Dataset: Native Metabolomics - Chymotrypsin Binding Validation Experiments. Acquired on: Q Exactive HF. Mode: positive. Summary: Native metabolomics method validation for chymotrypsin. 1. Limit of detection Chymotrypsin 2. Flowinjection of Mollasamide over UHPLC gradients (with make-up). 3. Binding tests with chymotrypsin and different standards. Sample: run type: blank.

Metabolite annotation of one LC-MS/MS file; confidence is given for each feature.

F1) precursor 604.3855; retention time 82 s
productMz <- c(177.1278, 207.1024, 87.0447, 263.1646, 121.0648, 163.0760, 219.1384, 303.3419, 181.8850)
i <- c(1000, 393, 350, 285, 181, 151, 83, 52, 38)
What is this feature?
Cc1cc(CCC(=O)OCCOCCOCCOC(=O)CCc2cc(C)c(O)c(C(C)(C)C)c2)cc(C(C)(C)C)c1O or a close isomer (C34H50O8, [M+NH4]+). Likely class: Benzene and substituted derivatives.
Fragment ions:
- 263.1646 C16H23O3+
- 219.1384 C14H19O2+
- 207.1024 C12H15O3+
- 177.1278 C12H17O+
- 163.0760 C10H11O2+
- 121.0648 C8H9O+
- 87.0447 C4H7O2+
Candidates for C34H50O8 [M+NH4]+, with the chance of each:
- Cc1cc(CCC(=O)OCCOCCOCCOC(=O)CCc2cc(C)c(O)c(C(C)(C)C)c2)cc(C(C)(C)C)c1O 0.42
- not listed 0.58

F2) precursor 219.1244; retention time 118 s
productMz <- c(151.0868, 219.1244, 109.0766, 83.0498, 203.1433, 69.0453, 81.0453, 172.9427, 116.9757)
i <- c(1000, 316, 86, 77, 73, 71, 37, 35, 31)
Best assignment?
Ion formula probably C11H15N4O+.
Fragment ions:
- 219.1244 precursor
- 151.0868 C8H11N2O+ (C3H4N2 lost)
- 109.0766 C6H9N2+
- 83.0498 C5H7O+
- 69.0453 C3H5N2+

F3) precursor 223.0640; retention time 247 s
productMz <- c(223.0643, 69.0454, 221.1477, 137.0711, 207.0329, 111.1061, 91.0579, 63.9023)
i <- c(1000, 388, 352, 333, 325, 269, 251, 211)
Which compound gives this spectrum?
No annotation.

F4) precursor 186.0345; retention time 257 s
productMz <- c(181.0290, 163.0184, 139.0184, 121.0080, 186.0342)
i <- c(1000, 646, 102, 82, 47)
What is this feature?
Not annotated.

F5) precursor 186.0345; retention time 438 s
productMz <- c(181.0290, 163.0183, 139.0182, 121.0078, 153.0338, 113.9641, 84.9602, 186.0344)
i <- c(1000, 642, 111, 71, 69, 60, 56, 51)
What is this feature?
No annotation.

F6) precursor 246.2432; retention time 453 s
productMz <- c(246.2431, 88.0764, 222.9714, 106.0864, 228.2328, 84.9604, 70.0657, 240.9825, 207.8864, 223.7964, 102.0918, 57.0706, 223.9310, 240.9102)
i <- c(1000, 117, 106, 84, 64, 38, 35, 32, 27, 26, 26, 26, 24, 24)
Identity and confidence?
Ion C14H32NO2+, likely [M+H]+ of C14H31NO2; structure open.
Fragment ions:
- 246.2431 precursor
- 228.2328 C14H30NO+ (H2O lost)
- 106.0864 C4H12NO2+
- 102.0918 C5H12NO+
- 88.0764 C4H10NO+
- 70.0657 C4H8N+
- 57.0706 C4H9+
Candidates, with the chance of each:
- 2-[decyl(2-hydroxyethyl)amino]ethanol, CCCCCCCCCCN(CCO)CCO as [M+H]+ 0.34
- Myristic acid, CCCCCCCCCCCCCC(=O)O as [M+NH4]+ 0.26
- not listed 0.40

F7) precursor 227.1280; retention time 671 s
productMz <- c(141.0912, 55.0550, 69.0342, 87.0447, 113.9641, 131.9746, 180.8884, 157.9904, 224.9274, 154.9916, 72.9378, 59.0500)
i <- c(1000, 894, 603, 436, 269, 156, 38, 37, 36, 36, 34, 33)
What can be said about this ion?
Ion C12H19O4+, likely [M+H]+ of C12H18O4; structure open. Likely class: Carboxylic acids and derivatives.
Fragment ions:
- 141.0912 C8H13O2+ (C4H6O2 lost)
- 87.0447 C4H7O2+
- 69.0342 C4H5O+
- 55.0550 C4H7+
Candidates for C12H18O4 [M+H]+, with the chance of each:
- 1,3-Butyleneglycol dimethacrylate, C=C(C)C(=O)OCCC(C)OC(=O)C(=C)C 0.49
- Butane-1,4-diyl bis(2-methylprop-2-enoate), C=C(C)C(=O)OCCCCOC(=O)C(=C)C 0.21
- 4-[(E)-but-2-enoyl]oxybutyl (E)-but-2-enoate, CC=CC(=O)OCCCCOC(=O)C=CC 0.06
- [3-[(E)-but-2-enoyl]oxy-2-methylpropyl] (E)-but-2-enoate, CC=CC(=O)OCC(C)COC(=O)C=CC 0.04
- not listed 0.20

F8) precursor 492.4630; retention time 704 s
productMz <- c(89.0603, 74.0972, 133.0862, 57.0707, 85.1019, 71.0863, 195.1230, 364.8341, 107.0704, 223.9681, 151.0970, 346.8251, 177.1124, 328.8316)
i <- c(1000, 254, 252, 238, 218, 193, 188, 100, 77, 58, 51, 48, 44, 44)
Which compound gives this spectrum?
Ion formula C28H62NO5+; adduct and structure open. Likely class: Organooxygen compounds.
Fragment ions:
- 195.1230 C8H19O5+
- 151.0970 C6H15O4+
- 107.0704 C4H11O3+
- 85.1019 C6H13+
- 71.0863 C5H11+
- 57.0707 C4H9+

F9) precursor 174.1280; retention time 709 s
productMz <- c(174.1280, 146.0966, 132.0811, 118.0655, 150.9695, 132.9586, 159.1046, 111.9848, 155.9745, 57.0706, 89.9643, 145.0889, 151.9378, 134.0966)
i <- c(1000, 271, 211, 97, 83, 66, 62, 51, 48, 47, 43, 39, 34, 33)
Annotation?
Ion C12H16N+, likely [M+H]+ of C12H15N; structure open.
Fragment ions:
- 174.1280 precursor
- 159.1046 C11H13N+•
- 146.0966 C10H12N+ (C2H4 lost)
- 145.0889 C10H11N+•
- 134.0966 C9H12N+ (C3H4 lost)
- 132.0811 C9H10N+ (C3H6 lost)
- 118.0655 C8H8N+ (C4H8 lost)
- 57.0706 C4H9+
Candidates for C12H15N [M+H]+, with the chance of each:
- 2,2,4-Trimethyl-1,2-dihydroquinoline, CC1=CC(C)(C)Nc2ccccc21 0.26
- Julolidine, c1cc2c3c(c1)CCCN3CCC2 0.14
- not listed 0.60

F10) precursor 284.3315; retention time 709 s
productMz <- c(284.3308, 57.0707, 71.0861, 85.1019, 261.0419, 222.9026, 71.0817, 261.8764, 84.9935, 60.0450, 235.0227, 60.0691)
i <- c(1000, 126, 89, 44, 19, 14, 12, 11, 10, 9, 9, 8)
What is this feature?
Ion formula C19H42N+; adduct and structure open. Likely class: Organonitrogen compounds.
Fragment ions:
- 284.3308 precursor
- 85.1019 C6H13+
- 71.0861 C5H11+
- 57.0707 C4H9+

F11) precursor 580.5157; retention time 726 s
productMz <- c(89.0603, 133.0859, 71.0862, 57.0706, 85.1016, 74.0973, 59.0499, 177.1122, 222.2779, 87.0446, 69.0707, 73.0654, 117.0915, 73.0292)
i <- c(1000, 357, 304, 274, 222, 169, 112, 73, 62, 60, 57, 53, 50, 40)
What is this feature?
Ion C32H70NO7+, likely [M+NH4]+ of C32H66O7; structure open. Likely class: Organooxygen compounds.
Fragment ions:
- 117.0915 C6H13O2+
- 87.0446 C4H7O2+
- 85.1016 C6H13+
- 73.0654 C4H9O+
- 73.0292 C3H5O2+
- 71.0862 C5H11+
- 69.0707 C5H9+
- 59.0499 C3H7O+
- 57.0706 C4H9+
Candidates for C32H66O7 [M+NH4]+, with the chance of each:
- CCCCCCCCCCCCCCCCCCCCOCCOCCOCCOCCOCCOCCO (in silico) 0.17
- CCCCCCCCCCOCCOCCOCCOCCOCCOCCOCCCCCCCCCC 0.04
- not listed 0.79

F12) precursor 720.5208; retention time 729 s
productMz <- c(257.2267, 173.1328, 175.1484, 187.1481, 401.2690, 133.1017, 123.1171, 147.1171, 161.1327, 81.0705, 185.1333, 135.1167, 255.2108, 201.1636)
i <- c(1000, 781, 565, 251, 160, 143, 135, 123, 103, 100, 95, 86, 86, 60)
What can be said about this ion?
Ion C45H70NO6+, likely [M+NH4]+ of C45H66O6; structure open. Likely class: Prenol lipids.
Fragment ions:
- 401.2690 C25H37O4+
- 257.2267 C19H29+
- 255.2108 C19H27+
- 201.1636 C15H21+
- 187.1481 C14H19+
- 185.1333 C14H17+
- 175.1484 C13H19+
- 173.1328 C13H17+
- 161.1327 C12H17+
- 147.1171 C11H15+
- 135.1167 C10H15+
- 133.1017 C10H13+
- 123.1171 C9H15+
- 81.0705 C6H9+

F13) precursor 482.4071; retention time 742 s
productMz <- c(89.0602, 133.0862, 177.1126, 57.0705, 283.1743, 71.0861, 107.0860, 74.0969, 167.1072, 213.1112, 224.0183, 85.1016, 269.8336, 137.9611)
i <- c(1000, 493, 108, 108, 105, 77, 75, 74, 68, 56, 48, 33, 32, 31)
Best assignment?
Ion C25H56NO7+, likely [M+NH4]+ of C25H52O7; structure open. Likely class: Organooxygen compounds.
Fragment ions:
- 167.1072 C10H15O2+
- 107.0860 C8H11+
- 71.0861 C5H11+
- 57.0705 C4H9+
Candidates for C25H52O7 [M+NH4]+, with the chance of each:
- CCCCCCCCCCCCCOCCOCCOCCOCCOCCOCCO 0.21
- CCCCCCCCCCCC(C)OCCOCCOCCOCCOCCOCCO (in silico) 0.12
- CC(C)CCCCCCCCCCOCCOCCOCCOCCOCCOCCO 0.03
- not listed 0.64

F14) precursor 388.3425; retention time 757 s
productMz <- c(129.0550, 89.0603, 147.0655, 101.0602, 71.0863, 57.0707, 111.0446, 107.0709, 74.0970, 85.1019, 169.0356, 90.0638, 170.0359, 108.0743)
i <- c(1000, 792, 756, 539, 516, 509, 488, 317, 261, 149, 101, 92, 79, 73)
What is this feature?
Ion formula C22H46NO4+; adduct and structure open. Likely class: Fatty Acyls.
Fragment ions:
- 147.0655 C6H11O4+
- 129.0550 C6H9O3+
- 111.0446 C6H7O2+
- 107.0709 C4H11O3+
- 101.0602 C5H9O2+
- 85.1019 C6H13+
- 71.0863 C5H11+
- 57.0707 C4H9+

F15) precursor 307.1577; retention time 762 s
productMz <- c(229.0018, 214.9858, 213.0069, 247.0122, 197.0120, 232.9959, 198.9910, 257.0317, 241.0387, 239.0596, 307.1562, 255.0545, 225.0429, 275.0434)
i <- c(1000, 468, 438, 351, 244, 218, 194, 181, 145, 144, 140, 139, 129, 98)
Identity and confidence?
Unassigned.

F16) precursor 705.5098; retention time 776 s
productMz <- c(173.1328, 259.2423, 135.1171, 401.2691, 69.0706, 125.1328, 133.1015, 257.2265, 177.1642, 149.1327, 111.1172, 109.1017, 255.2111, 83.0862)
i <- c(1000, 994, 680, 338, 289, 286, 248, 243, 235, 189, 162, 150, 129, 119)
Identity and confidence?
Ion C45H69O6+, likely [M+H]+ of C45H68O6; structure open. Likely class: Prenol lipids.
Fragment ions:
- 401.2691 C25H37O4+
- 259.2423 C19H31+
- 257.2265 C19H29+
- 255.2111 C19H27+
- 177.1642 C13H21+
- 173.1328 C13H17+
- 149.1327 C11H17+
- 135.1171 C10H15+
- 133.1015 C10H13+
- 125.1328 C9H17+
- 111.1172 C8H15+
- 109.1017 C8H13+
- 83.0862 C6H11+
- 69.0706 C5H9+
Candidates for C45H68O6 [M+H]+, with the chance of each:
- CC(C)c1ccc2c(c1)CCC1C(C)(C(=O)OCC(CO)(CO)COC(=O)C3(C)CCCC4(C)C5CCC(C(C)C)C=C5CCC34)CCCC21C (in silico) 0.08
- CC(C)C1=CC2=CCC3C(C)(C(=O)OCCOCCOCOC(=O)C4(C)CCCC5(C)C6CCC(C(C)C)=CC6=CCC45)CCCC3(C)C2CC1 0.05
- not listed 0.87

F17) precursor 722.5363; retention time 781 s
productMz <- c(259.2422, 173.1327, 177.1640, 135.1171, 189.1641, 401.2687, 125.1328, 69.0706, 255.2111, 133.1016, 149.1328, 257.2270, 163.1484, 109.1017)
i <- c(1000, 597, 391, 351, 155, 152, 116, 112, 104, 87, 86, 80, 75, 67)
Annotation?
Ion C45H72NO6+, likely [M+NH4]+ of C45H68O6; structure open. Likely class: Prenol lipids.
Fragment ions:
- 401.2687 C25H37O4+
- 259.2422 C19H31+
- 257.2270 C19H29+
- 255.2111 C19H27+
- 189.1641 C14H21+
- 177.1640 C13H21+
- 173.1327 C13H17+
- 163.1484 C12H19+
- 149.1328 C11H17+
- 135.1171 C10H15+
- 133.1016 C10H13+
- 125.1328 C9H17+
- 109.1017 C8H13+
- 69.0706 C5H9+
Candidates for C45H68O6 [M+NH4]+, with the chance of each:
- CC(C)c1ccc2c(c1)CCC1C(C)(C(=O)OCC(CO)(CO)COC(=O)C3(C)CCCC4(C)C5CCC(C(C)C)C=C5CCC34)CCCC21C (in silico) 0.08
- CC(C)C1=CC2=CCC3C(C)(C(=O)OCCOCCOCOC(=O)C4(C)CCCC5(C)C6CCC(C(C)C)=CC6=CCC45)CCCC3(C)C2CC1 0.03
- not listed 0.89

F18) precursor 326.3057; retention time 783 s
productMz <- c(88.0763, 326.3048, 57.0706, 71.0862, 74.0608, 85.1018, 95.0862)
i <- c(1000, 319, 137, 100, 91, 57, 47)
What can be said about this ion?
Level 3: related to the [M+H]+ ion of Thr-C16:0, CCCCCCCCCCCCCCCC(=O)NC(C(=O)O)C(C)O, with -O2 (-31.9898 Da). (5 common, 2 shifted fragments) So [M+H]+ of C20H39NO2. Suggests two oxygens fewer. The formula is firmer than the structure.
Fragment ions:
- 326.3048 precursor
- 95.0862 C7H11+
- 88.0763 C4H10NO+
- 85.1018 C6H13+
- 74.0608 C3H8NO+
- 71.0862 C5H11+
- 57.0706 C4H9+

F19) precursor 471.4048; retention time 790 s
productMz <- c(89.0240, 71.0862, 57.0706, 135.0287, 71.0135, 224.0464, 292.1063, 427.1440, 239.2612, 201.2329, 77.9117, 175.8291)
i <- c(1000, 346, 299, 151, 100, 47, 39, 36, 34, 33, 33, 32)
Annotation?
Ion C28H55O5+, likely [M+H]+ of C28H54O5; structure open.
Fragment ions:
- 135.0287 C4H7O5+
- 89.0240 C3H5O3+
- 71.0862 C5H11+
- 71.0135 C3H3O2+
- 57.0706 C4H9+

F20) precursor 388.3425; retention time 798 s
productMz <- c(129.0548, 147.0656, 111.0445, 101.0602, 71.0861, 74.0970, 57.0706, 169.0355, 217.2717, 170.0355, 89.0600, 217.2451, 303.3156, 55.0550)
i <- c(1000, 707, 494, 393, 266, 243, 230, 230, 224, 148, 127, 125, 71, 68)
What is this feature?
Ion formula C22H46NO4+; adduct and structure open. Likely class: Fatty Acyls.
Fragment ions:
- 147.0656 C6H11O4+
- 129.0548 C6H9O3+
- 111.0445 C6H7O2+
- 101.0602 C5H9O2+
- 71.0861 C5H11+
- 57.0706 C4H9+
- 55.0550 C4H7+
